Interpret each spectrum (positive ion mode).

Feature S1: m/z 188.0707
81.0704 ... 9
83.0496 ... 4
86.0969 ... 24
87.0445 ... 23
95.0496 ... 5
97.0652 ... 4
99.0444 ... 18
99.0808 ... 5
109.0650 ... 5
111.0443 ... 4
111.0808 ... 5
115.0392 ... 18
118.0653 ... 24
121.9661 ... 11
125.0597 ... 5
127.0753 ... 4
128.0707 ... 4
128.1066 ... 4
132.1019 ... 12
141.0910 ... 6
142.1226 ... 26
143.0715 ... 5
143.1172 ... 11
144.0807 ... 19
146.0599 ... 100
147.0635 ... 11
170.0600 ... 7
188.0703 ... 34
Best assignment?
Ion formula C11H10NO2+; adduct and structure open. (p = 1.00). RT = 35 s.
Peaks:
83.0496: C5H7O+
95.0496: C6H7O+
99.0444: C5H7O2+
118.0653: C8H8N+
144.0807: C10H10N+
146.0599: C9H8NO+
170.0600: C11H8NO+
188.0703: precursor

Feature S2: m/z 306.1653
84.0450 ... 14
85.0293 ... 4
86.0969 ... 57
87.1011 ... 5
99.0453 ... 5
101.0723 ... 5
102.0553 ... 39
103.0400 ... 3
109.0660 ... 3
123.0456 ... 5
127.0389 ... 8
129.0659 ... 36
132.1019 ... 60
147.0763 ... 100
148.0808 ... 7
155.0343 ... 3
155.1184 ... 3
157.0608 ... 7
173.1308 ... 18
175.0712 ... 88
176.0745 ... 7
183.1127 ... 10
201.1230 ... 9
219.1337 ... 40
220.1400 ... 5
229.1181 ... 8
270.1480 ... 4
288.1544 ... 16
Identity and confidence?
C12H24N3O6+; most likely C12H23N3O6 as [M+H]+. No structure assigned. Class: Polypeptides. (p = 0.98). RT = 42 s.
Candidates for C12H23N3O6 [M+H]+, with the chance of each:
0.49 Ser-Ser-Leu, CC(C)CC(NC(=O)C(CO)NC(=O)C(N)CO)C(=O)O
0.10 Ser-Ser-Ile, CCC(C)C(NC(=O)C(CO)NC(=O)C(N)CO)C(=O)O
0.41 none of these
Peaks:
84.0450: C4H6NO+
86.0969: C5H12N+
102.0553: C4H8NO2+
127.0389: C6H7O3+
129.0659: C5H9N2O2+
132.1019: C6H14NO2+
147.0763: C5H11N2O3+
157.0608: C6H9N2O3+
175.0712: C6H11N2O4+
183.1127: C9H15N2O2+
201.1230: C9H17N2O3+
219.1337: C9H19N2O4+
229.1181: C10H17N2O4+

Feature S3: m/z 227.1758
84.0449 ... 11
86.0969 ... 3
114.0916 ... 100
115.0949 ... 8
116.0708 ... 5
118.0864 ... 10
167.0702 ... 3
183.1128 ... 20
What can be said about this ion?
Ion formula C12H23N2O2+; adduct and structure open. Class: Carboxylic acids and derivatives. (p = 0.92). RT = 64 s.
Peaks:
84.0449: C4H6NO+
114.0916: C6H12NO+
116.0708: C5H10NO2+
118.0864: C5H12NO2+
183.1128: C9H15N2O2+

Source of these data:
Source given for the study: environmental samples
Instrument: Q-Exactive
Preparation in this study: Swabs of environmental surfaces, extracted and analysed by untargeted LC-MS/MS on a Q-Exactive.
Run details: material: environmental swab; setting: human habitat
Title: MS Human Habitat Group 2
Tags: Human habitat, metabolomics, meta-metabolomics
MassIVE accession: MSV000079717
